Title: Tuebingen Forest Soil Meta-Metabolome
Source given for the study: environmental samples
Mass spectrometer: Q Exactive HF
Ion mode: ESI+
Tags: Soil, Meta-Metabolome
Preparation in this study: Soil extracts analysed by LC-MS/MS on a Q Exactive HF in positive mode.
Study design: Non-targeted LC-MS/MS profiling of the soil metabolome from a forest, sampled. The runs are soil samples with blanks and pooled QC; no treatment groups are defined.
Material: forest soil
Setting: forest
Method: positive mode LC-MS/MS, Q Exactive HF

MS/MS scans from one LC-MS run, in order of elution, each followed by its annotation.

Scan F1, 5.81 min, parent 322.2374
(57.0705 12)[C4H9+] (67.0547 4)[C5H7+] (74.0970 100) (75.1004 5) (79.0545 4)[C6H7+] (81.0704 11)[C6H9+] (85.0650 4)[C5H9O+] (93.0703 7)[C7H9+] (95.0859 12)[C7H11+] (105.0701 6)[C8H9+] (107.0495 8)[C7H7O+] (107.0857 8)[C8H11+] (109.0650 5)[C7H9O+] (109.1014 8)[C8H13+] (119.0856 6)[C9H11+] (121.1012 6) (123.0802 4)[C8H11O+ loss of C11H21NO2] (133.1008 4) (135.1167 6) (137.0599 6)[C8H9O2+ loss of C11H23NO] (145.1011 5) (151.0389 38)[C8H7O3+ loss of C11H25N] (201.0537 8) (231.0793 5) (248.0823 6) (263.1057 4) (277.0838 4) (291.1009 13)
Annotation?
Ion formula C19H32NO3+; adduct and structure open. Estimated probability 1.00.

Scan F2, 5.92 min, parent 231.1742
(81.0704 34)[C6H9+ loss of C10H14O] (93.0704 33)[C7H9+ loss of C9H14O] (95.0496 21)[C6H7O+ loss of C10H16] (95.0859 36)[C7H11+ loss of C9H12O] (105.0702 26)[C8H9+ loss of C8H14O] (107.0493 17)[C7H7O+ loss of C9H16] (107.0858 28)[C8H11+ loss of C8H12O] (109.1013 19)[C8H13+ loss of C8H10O] (119.0857 28)[C9H11+ loss of C7H12O] (121.1014 46) (123.0805 23)[C8H11O+ loss of C8H12] (131.0857 32) (133.1011 19) (145.1012 31) (147.1169 21) (149.0956 20) (157.1011 34) (159.1171 24) (161.1326 19)[C12H17+ loss of C4H6O] (171.1166 38) (173.0965 21)[C12H13O+ loss of C4H10] (173.1325 100) (175.1114 18)[C12H15O+ loss of C4H8] (185.1327 24)[C14H17+ loss of C2H6O] (187.1484 19)[C14H19+ loss of C2H4O] (203.1427 19)[C14H19O+ loss of C2H4] (213.1640 48)[C16H21+ loss of H2O] (231.1739 89)[precursor]
Best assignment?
Ion formula C16H23O+; adduct and structure open. Possibly formed in the source. Estimated probability 1.00.

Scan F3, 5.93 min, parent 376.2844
(57.0706 10)[C4H9+] (74.0970 100)[C4H12N+] (75.1003 5) (81.0705 3) (93.0705 3) (95.0859 4) (105.0702 2) (107.0859 4) (109.1011 2) (119.0859 2) (121.0651 2) (121.1014 3) (123.0809 2) (123.1169 3) (133.1012 3) (135.0806 3) (145.1013 2) (147.0809 2) (147.1164 2) (149.0961 2) (157.1008 2) (159.1170 2) (163.0748 2) (171.1169 3) (253.1953 2) (259.1699 4) (317.1725 2) (319.1899 2)
Annotation?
Ion formula C23H38NO3+; adduct and structure open. Estimated probability 0.99.

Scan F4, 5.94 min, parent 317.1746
(59.0498 11)[C3H7O+] (81.0704 4)[C6H9+] (95.0859 4)[C7H11+] (107.0859 4)[C8H11+] (143.0855 5)[C11H11+ loss of C8H14O4] (147.0804 5) (157.1012 9) (159.0805 5)[C11H11O+ loss of C8H14O3] (161.0961 11)[C11H13O+ loss of C8H12O3] (163.0753 28)[C10H11O2+ loss of C9H14O2] (171.0805 6)[C12H11O+ loss of C7H14O3] (185.0962 5)[C13H13O+ loss of C6H12O3] (188.0833 5) (189.0907 7)[C12H13O2+ loss of C7H12O2] (203.1065 100)[C13H15O2+ loss of C6H10O2] (204.1100 15) (211.1480 9)[C16H19+ loss of C3H6O4] (215.1066 14)[C14H15O2+ loss of C5H10O2] (229.1586 8)[C16H21O+ loss of C3H4O3] (243.1741 6)[C17H23O+ loss of C2H2O3] (253.1588 19)[C18H21O+ loss of CH2O2 + H2O] (254.1630 5) (256.1460 7) (271.1690 29)[C18H23O2+ loss of CH2O2] (271.2045 7) (272.1733 7) (301.2155 7) (317.1740 24)[precursor]
What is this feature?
Ion C19H25O4+, likely [M+H]+ of C19H24O4; structure open. Estimated probability 0.99.

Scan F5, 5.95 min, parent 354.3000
(57.0705 9)[C4H9+] (58.0657 4) (74.0970 100) (75.1003 5) (81.0702 6)[C6H9+] (85.0652 3) (93.0702 5)[C7H9+] (95.0858 6)[C7H11+] (107.0492 4) (107.0860 9)[C8H11+] (109.0648 4) (109.1016 6)[C8H13+] (119.0857 4) (121.1009 5) (123.1170 4) (131.0855 4) (133.1013 4) (135.0804 4)[C9H11O+] (137.0598 11)[C8H9O2+] (145.1012 4) (147.1168 4) (151.0396 3) (159.1166 3) (185.0956 5) (197.1323 4) (209.1326 10) (251.1791 16) (253.1939 6)
What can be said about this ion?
Ion formula C21H40NO3+; adduct and structure open. Estimated probability 0.99.

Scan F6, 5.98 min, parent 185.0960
(55.9350 1) (79.0549 2) (88.0220 1) (91.0547 3)[C7H7+ loss of C6H6O] (95.0859 1) (105.0704 2) (115.0546 5)[C9H7+ loss of C4H6O] (117.0701 11)[C9H9+ loss of C4H4O] (118.0730 1) (128.0622 8)[C10H8+•] (129.0700 60)[C10H9+ loss of C3H4O] (130.0731 6) (131.0856 3) (141.0698 3)[C11H9+ loss of C2H4O] (142.0777 26)[C11H10+•] (143.0855 7)[C11H11+ loss of C2H2O] (145.0649 5)[C10H9O+ loss of C3H4] (145.1012 8) (157.0649 3)[C11H9O+ loss of C2H4] (157.1012 20) (158.1048 3) (159.0808 2) (159.1171 3) (160.0874 1) (167.0555 2) (170.1085 1) (173.0602 1) (185.0960 100)[precursor]
What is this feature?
Ion formula C13H13O+; adduct and structure open. Estimated probability 1.00.

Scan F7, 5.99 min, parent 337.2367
(57.0705 14)[C4H9+] (60.0451 12) (69.0705 19)[C5H9+] (74.0970 20) (81.0704 22)[C6H9+] (83.0859 12)[C6H11+] (85.0653 12)[C5H9O+] (93.0703 16)[C7H9+] (95.0859 29)[C7H11+] (107.0858 27)[C8H11+] (109.1015 21)[C8H13+] (119.0856 13)[C9H11+] (121.1013 22) (133.1010 15) (137.0599 14)[C8H9O2+] (143.0853 12)[C11H11+ loss of C9H22O4] (147.1168 15) (157.1012 87) (159.1168 13) (171.1168 100) (183.1168 51)[C14H15+ loss of C6H18O4] (197.1329 16) (216.8190 15) (253.1946 31)[C19H25+ loss of CH8O4] (281.1889 13) (301.2166 18)[C20H29O2+ loss of 2 H2O] (319.2264 28)[C20H31O3+ loss of H2O] (321.1457 19)
Annotation?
Ion formula C20H33O4+; adduct and structure open. Estimated probability 1.00.

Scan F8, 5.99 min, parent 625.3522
(74.0970 11) (81.0702 2) (95.0858 2) (107.0857 3) (109.0649 1) (131.0856 1) (145.0645 3) (145.1013 2) (147.0806 2) (159.0805 2) (159.1168 1) (161.0960 1) (169.1011 2) (171.0806 2) (171.1166 4) (185.0959 100)[C13H13O+] (186.0993 16) (197.0961 9)[C14H13O+] (199.1118 1) (211.1114 11)[C15H15O+] (212.1150 2) (225.1640 1) (249.1637 3) (267.1740 12)[C19H23O+] (268.1779 3) (313.1794 86)[C20H25O3+] (314.1829 22) (315.1934 8)
What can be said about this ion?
Ion formula C40H49O6+; adduct and structure open. Estimated probability 0.97.

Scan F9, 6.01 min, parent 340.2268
(60.0450 10)[C2H6NO+] (69.0704 9)[C5H9+] (74.0969 38)[C4H12N+] (81.0704 17)[C6H9+] (93.0703 10)[C7H9+] (95.0860 25)[C7H11+] (107.0855 13)[C8H11+] (109.1015 16)[C8H13+] (119.0856 9)[C9H11+] (121.1015 11) (131.0855 10) (133.1014 11) (137.0597 100)[C8H9O2+] (138.0630 9) (145.1015 13) (157.1010 51) (159.1169 9) (171.1167 53) (183.1167 25)[C14H15+ loss of C8H15NO2] (185.1323 11)[C14H17+ loss of C8H13NO2] (191.1796 9)[C14H23+ loss of C8H7NO2] (195.1173 14)[C15H15+ loss of C7H15NO2] (197.1322 11)[C15H17+ loss of C7H13NO2] (223.1477 9)[C17H19+ loss of C5H11NO2] (253.1946 10)[C19H25+ loss of C3H5NO2] (265.1929 12) (283.2054 25)[C20H27O+ loss of C2H3NO] (340.2277 19)[precursor]
Annotation?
Tentative composition C22H30NO2+. Estimated probability 0.54.

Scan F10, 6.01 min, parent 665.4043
(74.0969 10) (81.0704 2) (93.0703 3) (107.0858 3) (109.1012 3) (121.1014 6) (131.0856 2) (147.0803 4) (147.1165 2) (161.0960 5)[C11H13O+] (175.1116 2) (187.1119 3) (189.1276 3) (195.1169 3) (211.1481 2) (241.1954 3) (251.1792 11)[C19H23+] (252.1836 2) (253.1936 2) (269.1896 13)[C19H25O+] (270.1931 4) (287.1996 3) (297.1845 4)[C20H25O2+] (315.1951 53)[C20H27O3+] (316.1981 12) (333.2056 100)[C20H29O4+] (334.2090 27) (335.2126 4)
What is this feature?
Ion formula C40H57O8+; adduct and structure open. Likely class: Prenol lipids. Estimated probability 0.99.

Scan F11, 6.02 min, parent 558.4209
(57.0342 8)[C3H5O+] (57.0706 4) (59.0498 100)[C3H7O+] (60.0532 4) (74.0970 32) (81.0704 4) (85.0652 3) (89.0600 4) (93.0703 4)[C7H9+] (95.0494 3) (95.0859 3) (97.0652 2) (99.0446 2) (99.0810 3) (107.0857 3) (109.0649 3) (109.1013 2) (117.0911 23)[C6H13O2+] (119.0857 3) (121.1015 3) (123.0807 3) (133.1012 4) (147.0802 3) (147.1169 2) (149.0960 4) (175.1327 4) (218.0315 3) (218.0586 3)
What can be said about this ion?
Ion formula C27H60NO10+; adduct and structure open. Likely class: Organooxygen compounds. Estimated probability 0.96.

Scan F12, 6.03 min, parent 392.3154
(57.0705 11)[C4H9+] (69.0706 2) (74.0970 100) (75.1004 5) (81.0704 4)[C6H9+] (93.0703 4) (95.0859 5)[C7H11+] (105.0704 2) (107.0859 5)[C8H11+] (109.0653 3) (109.1015 3) (119.0854 3) (121.1016 5) (123.0809 2) (123.1174 2) (131.0859 3) (133.1011 2) (135.0805 3) (145.1012 3) (147.1169 2) (149.0963 2) (159.1171 3) (161.0962 2) (171.1171 2) (301.2149 5) (319.2265 15)[C20H31O3+ loss of C4H11N] (320.2304 3) (338.2224 3)
What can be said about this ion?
Ion formula C24H42NO3+; adduct and structure open. Estimated probability 0.98.

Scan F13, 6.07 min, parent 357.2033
(74.0970 82) (81.0704 17)[C6H9+] (93.0703 15)[C7H9+] (95.0859 22)[C7H11+] (107.0858 24)[C8H11+] (109.1015 27)[C8H13+] (121.1014 21) (131.0857 15) (133.1012 25) (137.0597 16)[C8H9O2+] (145.1009 15) (147.1165 18) (159.1169 17) (161.0961 21)[C11H13O+ loss of C9H17NaO3] (171.1164 14) (173.1325 17) (197.1324 18)[C15H17+ loss of C5H13NaO4] (237.0906 40) (253.1946 34)[C19H25+ loss of CH5NaO4] (255.2104 38)[C19H27+ loss of CH3NaO4] (271.2045 18)[C17H28NaO+ loss of C3H2O3] (293.1532 16) (299.2002 100)[C20H27O2+ loss of H3NaO2] (300.2032 25) (301.2159 47) (339.1587 60) (340.1618 15) (357.2058 41)[precursor]
Which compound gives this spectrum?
Ion C20H30NaO4+, likely [M+Na]+ of C20H30O4; structure open. Estimated probability 0.93.

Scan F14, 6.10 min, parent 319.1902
(69.0705 26)[C5H9+] (75.0446 25) (81.0704 55)[C6H9+] (93.0704 51)[C7H9+] (95.0859 63)[C7H11+] (99.0808 28) (105.0702 33)[C8H9+] (107.0857 100)[C8H11+] (109.1015 51)[C8H13+] (119.0856 42)[C9H11+] (121.1013 69) (123.1169 52) (127.0753 35) (131.0856 23) (133.1010 40) (135.1167 27) (145.1011 39) (147.1168 33) (149.0960 54) (159.1168 39) (161.0960 26)[C11H13O+ loss of C8H14O3] (171.1169 24) (173.1324 31) (181.1217 35) (199.1481 30)[C15H19+ loss of C4H8O4] (217.1585 40)[C15H21O+ loss of C4H6O3] (301.2158 51) (319.1884 31)[precursor]
What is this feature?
Level 3: related to the [M+H]+ ion of 7-ethenyl-1,4a,7-trimethyl-6-oxo-2,3,4,8,8a,9,10,10a-octahydrophenanthrene-1-carboxylic acid, C=CC1(C)CC2CCC3C(C)(C(=O)O)CCCC3(C)C2=CC1=O, with +O -CH2 (+1.9793 Da). Likely C19H26O4, observed as [M+H]+. The link is tentative.

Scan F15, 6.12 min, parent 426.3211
(57.0705 8)[C4H9+] (60.0448 2) (74.0970 100) (75.1003 5) (81.0704 3) (83.0858 2) (93.0703 3) (95.0859 7)[C7H11+] (105.0699 2) (107.0857 4) (109.0648 2) (109.1015 3) (119.0854 2) (121.1017 2) (133.0648 20)[C9H9O+] (145.1006 2) (157.1012 8) (169.1010 3) (171.1169 8) (181.1004 3) (183.1173 5)[C14H15+] (195.1169 20)[C15H15+] (196.1198 2) (197.1330 3) (209.1326 6)[C16H17+] (218.9429 2) (223.1484 5)[C17H19+] (265.1943 11)
Which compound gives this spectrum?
Ion formula C24H44NO5+; adduct and structure open. Estimated probability 0.99.

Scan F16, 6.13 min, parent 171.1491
(55.0549 12)[C4H7+ loss of C5H12N2O] (57.0342 65)[C3H5O+ loss of C6H14N2] (69.0703 7)[C5H9+ loss of C4H10N2O] (72.0450 87)[C3H6NO+ loss of C6H13N] (83.0860 25)[C6H11+ loss of C3H8N2O] (89.0714 100)[C3H9N2O+ loss of C6H10] (89.9402 7) (90.9033 10) (97.0078 7) (117.0702 17) (118.0649 7) (122.0193 12) (128.0617 7) (129.0697 9) (131.0856 45) (131.9298 12) (132.0807 22) (143.0858 27) (145.0642 10) (145.1007 20) (146.0813 42) (148.9777 17) (149.9403 20) (150.0141 22) (156.0935 21) (158.1083 7) (159.1035 8) (171.1491 67)[precursor]
What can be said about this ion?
Ion C9H19N2O+, likely [M+H]+ of C9H18N2O; structure open. Estimated probability 0.92.

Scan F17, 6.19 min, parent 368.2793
(57.0705 8)[C4H9+] (74.0970 100) (75.1002 5) (81.0703 4) (93.0704 4) (95.0859 6)[C7H11+] (105.0705 3) (107.0859 5)[C8H11+] (109.1015 4)[C8H13+] (119.0853 3) (121.1012 5) (131.0852 2) (133.1012 5) (139.0757 5)[C8H11O2+] (145.1010 4) (150.0770 2) (157.1009 3) (159.1168 11) (171.1161 3) (173.1328 3) (195.1165 3) (209.1317 2) (219.0714 3) (251.1799 6)[C19H23+ loss of C2H15NO4] (269.1908 5)[C19H25O+ loss of C2H13NO3] (287.2001 27)[C19H27O2+ loss of C2H11NO2] (288.2037 7) (333.2062 3)
What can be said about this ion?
Ion formula C21H38NO4+; adduct and structure open. Estimated probability 1.00.

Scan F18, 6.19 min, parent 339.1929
(57.0706 2)[C4H9+] (67.0548 1)[C5H7+] (69.0704 1)[C5H9+] (74.0970 16) (81.0704 2)[C6H9+] (93.0703 2)[C7H9+] (95.0857 3)[C7H11+] (105.0702 1)[C8H9+] (107.0857 3)[C8H11+] (109.0648 2)[C7H9O+] (109.1019 2)[C8H13+] (119.0855 2)[C9H11+] (121.1014 2) (133.1011 1) (137.0597 21)[C8H9O2+] (138.0628 2) (145.1010 2) (157.1014 1) (159.1163 2) (175.0750 2)[C11H11O2+ loss of C9H17NaO] (187.0750 3)[C12H11O2+ loss of C8H17NaO] (189.0910 1)[C12H13O2+ loss of C8H15NaO] (215.0700 2) (217.0858 1)[C13H13O3+ loss of C7H15Na] (279.1017 2) (283.2053 2) (291.1006 2) (339.1928 100)[precursor]
Annotation?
Ion C20H28NaO3+, likely [M+Na]+ of C20H28O3; structure open. Estimated probability 0.94.
Structure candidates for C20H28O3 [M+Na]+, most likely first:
CC(C)c1ccc2c(c1)C(O)CC1C(C)(C(=O)O)CCCC21C 0.07
Pisiferic acid, CC(C)c1cc2c(cc1O)C1(C(=O)O)CCCC(C)(C)C1CC2 0.04
something else 0.89

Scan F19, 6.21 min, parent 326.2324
(57.0705 11)[C4H9+] (74.0970 100) (81.0704 7)[C6H9+] (93.0704 6)[C7H9+] (95.0859 10)[C7H11+] (107.0859 8)[C8H11+] (109.1015 7)[C8H13+] (119.0856 6)[C9H11+] (133.0646 6)[C9H9O+ loss of C9H23NO3] (133.1008 6) (137.0596 13)[C8H9O2+ loss of C10H23NO2] (145.1008 9) (147.0804 6) (159.0802 9)[C11H11O+ loss of C7H21NO3] (161.0602 6)[C10H9O2+ loss of C8H23NO2] (163.0753 8)[C10H11O2+ loss of C8H21NO2] (171.0804 6)[C12H11O+ loss of C6H21NO3] (185.0961 9) (187.1120 6) (199.1122 6) (201.0910 7) (211.1480 6)[C16H19+ loss of C2H13NO4] (217.8089 7) (227.1430 9)[C16H19O+ loss of C2H13NO3] (251.1785 7) (267.1732 7) (269.1888 11) (283.1685 12)
What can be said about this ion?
Ion formula C18H32NO4+; adduct and structure open. Estimated probability 0.92.

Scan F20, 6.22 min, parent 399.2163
(57.0705 4) (74.0970 35) (81.0704 10)[C6H9+] (93.0704 4)[C7H9+] (95.0857 6)[C7H11+] (101.0236 5)[C4H5O3+] (107.0859 4)[C8H11+] (109.1014 4)[C8H13+] (119.0855 4)[C9H11+] (121.1015 5) (123.1170 12) (131.0857 6) (145.0648 31)[C10H9O+] (145.1010 9) (147.0807 5) (157.1013 5) (159.1166 5) (161.0957 4) (171.0804 5)[C12H11O+] (171.1162 4) (173.0961 4)[C12H13O+] (185.0960 100)[C13H13O+] (186.0993 14) (187.1122 11)[C13H15O+] (199.1122 8)[C14H15O+] (211.1120 4)[C15H15O+ loss of C9H16O4] (281.1890 8) (283.2043 7)
Annotation?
Ion formula C24H31O5+; adduct and structure open. Estimated probability 0.99.
Structure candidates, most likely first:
C=C(C)c1ccc2c(c1)C(=O)CC1C(C)(COC(=O)CCC(=O)O)CCCC21C as [M+H]+ (in silico) 0.11
Abiesadine r, CC(C)(O)c1ccc2c(c1)C(=O)CC1C(C)(COC(=O)CCC(=O)O)CCCC21C as [M+H-H2O]+ 0.10
CC(=O)c1ccc2c(c1)C=CC1C(C)(CCOC(=O)CCC(=O)O)CCCC21C as [M+H]+ (in silico) 0.03
something else 0.76

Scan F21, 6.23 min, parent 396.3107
(57.0706 10)[C4H9+] (74.0970 100) (75.1003 4) (81.0704 5)[C6H9+] (83.0497 3) (93.0703 4) (95.0858 6)[C7H11+] (105.0700 3) (107.0858 6)[C8H11+] (109.1015 4)[C8H13+] (121.1015 5) (133.1014 4) (145.0648 9)[C10H9O+] (145.1006 4) (147.0798 3) (157.1014 4) (161.0952 3) (171.0800 3) (171.1166 3) (173.0955 3) (183.1156 3) (185.0961 57)[C13H13O+] (187.1122 4)[C13H15O+] (197.0959 4) (199.1124 5)[C14H15O+ loss of C9H27NO3] (211.1110 4) (217.7899 5) (281.1880 6)
Best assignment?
Ion formula C23H42NO4+; adduct and structure open. Estimated probability 0.98.

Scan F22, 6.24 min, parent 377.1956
(74.0970 22) (79.0547 8)[C6H7+] (81.0704 7)[C6H9+] (93.0702 16)[C7H9+] (95.0859 17)[C7H11+] (101.0236 30)[C4H5O3+] (107.0857 14)[C8H11+] (109.1013 8)[C8H13+] (121.0649 13)[C8H9O+] (121.1012 14) (123.0441 55)[C7H7O2+] (135.0804 22)[C9H11O+] (137.0597 8)[C8H9O2+] (147.0804 7) (149.0596 22)[C9H9O2+] (151.0753 7)[C9H11O2+] (161.0959 6)[C11H13O+] (163.0752 100)[C10H11O2+] (164.0786 12) (165.0915 7)[C10H13O2+] (175.0752 27)[C11H11O2+] (177.0910 10)[C11H13O2+] (189.0908 10)[C12H13O2+ loss of C9H16O4] (199.1475 7)[C15H19+ loss of C6H10O6] (217.1585 13)[C15H21O+ loss of C6H8O5] (241.1583 15)[C17H21O+ loss of C4H8O5] (259.1689 56)[C17H23O2+ loss of C4H6O4] (260.1724 12)
Annotation?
Ion C21H29O6+, likely [M+H]+ of C21H28O6; structure open. Estimated probability 1.00.
Structure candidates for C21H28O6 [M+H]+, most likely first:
CC1(COC(=O)CCC(=O)O)CCCC2(C)C3CCC(=O)C=C3C(=O)CC12 0.21
something else 0.79
